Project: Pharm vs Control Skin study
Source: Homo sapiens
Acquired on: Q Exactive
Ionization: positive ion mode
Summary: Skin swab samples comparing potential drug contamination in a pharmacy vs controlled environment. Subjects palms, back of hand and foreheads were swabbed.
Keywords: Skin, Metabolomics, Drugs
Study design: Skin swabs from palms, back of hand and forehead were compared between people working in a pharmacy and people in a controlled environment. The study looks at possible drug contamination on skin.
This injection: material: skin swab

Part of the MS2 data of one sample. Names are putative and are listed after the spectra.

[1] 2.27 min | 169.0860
151.0755	109 [C9H11O2+ (loss of H2O)]
141.0910	39
141.0548	55 [C7H9O3+ (loss of C2H4)]
123.0805	644 [C8H11O+ (loss of CH2O2)]
109.0649	65 [C7H9O+ (loss of C2H4O2)]
105.0700	205 [C8H9+ (loss of CH2O2 + H2O)]
95.0856	999 [C7H11+ (loss of C2H2O3)]
93.0700	30
81.0701	454 [C6H9+ (loss of C3H4O3)]
79.0545	331 [C6H7+ (loss of C3H6O3)]
67.0546	102 [C5H7+]
[2] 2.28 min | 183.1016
183.1016	348 [C10H15O3+ (precursor)]
165.0912	881 [C10H13O2+ (loss of H2O)]
147.0804	324 [C10H11O+ (loss of 2 H2O)]
137.0962	731 [C9H13O+ (loss of CH2O2)]
125.0598	999 [C7H9O2+ (loss of C3H6O)]
123.0805	932 [C8H11O+ (loss of C2H4O2)]
123.0442	409 [C7H7O2+ (loss of C3H8O)]
119.0857	422 [C9H11+ (loss of CH2O2 + H2O)]
99.0441	532 [C5H7O2+ (loss of C5H8O)]
97.0649	428 [C6H9O+ (loss of C4H6O2)]
95.0856	578 [C7H11+ (loss of C3H4O3)]
95.0492	420 [C6H7O+ (loss of C4H8O2)]
93.0701	374 [C7H9+ (loss of C3H6O3)]
85.0650	259 [C5H9O+ (loss of C5H6O2)]
[3] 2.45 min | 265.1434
265.1436	999 [C15H21O4+ (precursor)]
247.1334	125 [C15H19O3+ (loss of H2O)]
193.0860	503 [C11H13O3+ (loss of C4H8O)]
187.1118	158 [C13H15O+ (loss of C2H6O3)]
175.0756	316 [C11H11O2+ (loss of C4H10O2)]
159.1170	183 [C12H15+]
159.0806	178 [C11H11O+]
147.0805	237 [C10H11O+]
145.1014	143 [C11H13+]
133.0649	124 [C9H9O+]
119.0857	155 [C9H11+]
111.0442	396 [C6H7O2+]
105.0700	137 [C8H9+]
95.0491	133 [C6H7O+]
[4] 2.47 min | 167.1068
167.1069	185 [C10H15O2+ (precursor)]
149.0963	160 [C10H13O+ (loss of H2O)]
131.0857	150 [C10H11+ (loss of 2 H2O)]
125.0963	198 [C8H13O+ (loss of C2H2O)]
123.0806	213 [C8H11O+ (loss of C2H4O)]
121.1013	246 [C9H13+ (loss of CH2O2)]
109.0650	561 [C7H9O+ (loss of C3H6O)]
107.0857	392 [C8H11+ (loss of C2H4O2)]
95.0855	89 [C7H11+ (loss of C3H4O2)]
95.0492	99 [C6H7O+ (loss of C4H8O)]
93.0700	136 [C7H9+ (loss of C3H6O2)]
85.0650	999 [C5H9O+ (loss of C5H6O)]
81.0701	183 [C6H9+ (loss of C4H6O2)]
79.0545	121 [C6H7+ (loss of C4H8O2)]
[5] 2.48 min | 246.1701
246.1700	290 [C12H24NO4+ (precursor)]
229.1437	84 [C12H21O4+ (loss of NH3)]
229.1075	454
228.1606	189 [C12H22NO3+ (loss of H2O)]
211.0966	168
204.0741	87
186.0993	78
183.1017	389 [C10H15O3+ (loss of C2H9NO)]
169.0861	999 [C9H13O3+ (loss of C3H11NO)]
165.0911	77 [C10H13O2+ (loss of C2H11NO2)]
154.1228	632 [C9H16NO+ (loss of C3H8O3)]
137.0961	107 [C9H13O+]
109.1014	207 [C8H13+]
56.0500	132 [C3H6N+]
[6] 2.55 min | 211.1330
193.1225	320 [C12H17O2+ (loss of H2O)]
175.1119	371 [C12H15O+ (loss of 2 H2O)]
167.0705	373 [C9H11O3+ (loss of C3H8)]
153.0912	378 [C9H13O2+ (loss of C3H6O)]
151.1120	190 [C10H15O+ (loss of C2H4O2)]
147.1169	206 [C11H15+ (loss of CH2O2 + H2O)]
133.1013	699 [C10H13+ (loss of C2H6O3)]
113.0598	509 [C6H9O2+ (loss of C6H10O)]
109.0649	180 [C7H9O+]
105.0700	258 [C8H9+]
101.0599	353 [C5H9O2+]
99.0442	999 [C5H7O2+]
85.0650	895 [C5H9O+]
55.0548	246 [C4H7+]
[7] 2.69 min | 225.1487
207.1381	712 [C13H19O2+ (loss of H2O)]
207.1017	478
179.1068	979 [C11H15O2+ (loss of C2H6O)]
161.0964	815 [C11H13O+ (loss of C2H8O2)]
149.0962	625 [C10H13O+ (loss of C3H8O2)]
147.0804	392 [C10H11O+ (loss of C3H10O2)]
133.1014	445 [C10H13+ (loss of C3H8O3)]
125.0962	540 [C8H13O+]
123.0805	376 [C8H11O+]
119.0856	531 [C9H11+]
111.0805	554 [C7H11O+]
107.0856	423 [C8H11+]
101.0599	376 [C5H9O2+]
99.0442	999 [C5H7O2+]
[8] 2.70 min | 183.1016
183.1017	228 [C10H15O3+ (precursor)]
165.0913	329 [C10H13O2+ (loss of H2O)]
155.1067	165 [C9H15O2+ (loss of CO)]
155.0705	335 [C8H11O3+ (loss of C2H4)]
140.0468	250 [C7H8O3+•]
137.0962	339 [C9H13O+ (loss of CH2O2)]
125.0598	363 [C7H9O2+ (loss of C3H6O)]
123.0805	369 [C8H11O+ (loss of C2H4O2)]
123.0441	999 [C7H7O2+ (loss of C3H8O)]
119.0857	177 [C9H11+ (loss of CH2O2 + H2O)]
99.0442	509 [C5H7O2+ (loss of C5H8O)]
97.0649	171 [C6H9O+ (loss of C4H6O2)]
95.0856	252 [C7H11+ (loss of C3H4O3)]
95.0492	874 [C6H7O+ (loss of C4H8O2)]
[9] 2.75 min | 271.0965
271.0966	999 [C16H15O4+ (precursor)]
235.1331	243
221.0606	174 [C15H9O2+ (loss of CH6O2)]
217.1221	262
211.0759	424 [C14H11O2+ (loss of C2H4O2)]
193.0653	169 [C14H9O+ (loss of C2H6O3)]
183.0807	435 [C13H11O+ (loss of C3H4O3)]
181.0497	532 [C9H9O4+ (loss of C7H6)]
169.0862	245
165.0704	390 [C13H9+]
121.0649	242 [C8H9O+]
107.0856	180 [C8H11+]
99.0442	178 [C5H7O2+]
97.0649	183 [C6H9O+]
[10] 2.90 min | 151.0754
151.0754	145 [C9H11O2+ (precursor)]
133.1013	70
133.0650	71 [C9H9O+ (loss of H2O)]
123.0806	999 [C8H11O+ (loss of CO)]
109.0649	87 [C7H9O+ (loss of C2H2O)]
107.0860	66 [C8H11+ (loss of CO2)]
105.0700	339 [C8H9+ (loss of CH2O2)]
95.0857	256 [C7H11+ (loss of C2O2)]
95.0491	57 [C6H7O+ (loss of C3H4O)]
93.0700	129 [C7H9+ (loss of C2H2O2)]
91.0546	51 [C7H7+ (loss of C2H4O2)]
81.0701	121 [C6H9+ (loss of C3H2O2)]
79.0546	89 [C6H7+ (loss of C3H4O2)]
67.0547	96 [C5H7+ (loss of C4H4O2)]
[11] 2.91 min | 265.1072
235.0968	49 [C13H15O4+ (loss of CH2O)]
217.0862	495 [C13H13O3+ (loss of CH4O2)]
205.0861	659 [C12H13O3+ (loss of C2H4O2)]
203.0704	141 [C12H11O3+ (loss of C2H6O2)]
190.0625	236 [C11H10O3+•]
187.0755	34
173.0599	999 [C11H9O2+ (loss of C3H8O3)]
145.0649	504 [C10H9O+]
117.0699	147 [C9H9+]
[12] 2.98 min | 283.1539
283.1527	289 [C15H23O5+ (precursor)]
183.1018	161 [C10H15O3+]
165.0912	207 [C10H13O2+]
137.0963	101 [C9H13O+]
125.0599	133 [C7H9O2+]
123.0805	104 [C8H11O+]
119.0857	51 [C9H11+]
109.0649	54 [C7H9O+]
101.0599	55 [C5H9O2+]
99.0442	999 [C5H7O2+]
97.0650	83 [C6H9O+]
95.0857	70 [C7H11+]
93.0700	94 [C7H9+]
71.0495	297 [C4H7O+]

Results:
1 (169.0860): Composition C9H13O3+; not identified further.
2 (183.1016): Composition C10H15O3+; not identified further. Estimated probability 1.00.
3 (265.1434): Composition C15H21O4+; not identified further.
4 (167.1068): Composition C10H15O2+; not identified further.
5 (246.1701): Composition C12H24NO4+; not identified further.
6 (211.1330): Composition C12H19O3+; not identified further. Estimated probability 1.00.
7 (225.1487): Composition C13H21O3+; not identified further.
8 (183.1016): Composition C10H15O3+; not identified further. Estimated probability 1.00.
9 (271.0965): Composition C16H15O4+; not identified further. Estimated probability 0.99.
10 (151.0754): Composition C9H11O2+; not identified further.
11 (265.1072): Composition C14H17O5+; not identified further.
12 (283.1539): Composition C15H23O5+; not identified further. Estimated probability 0.99.
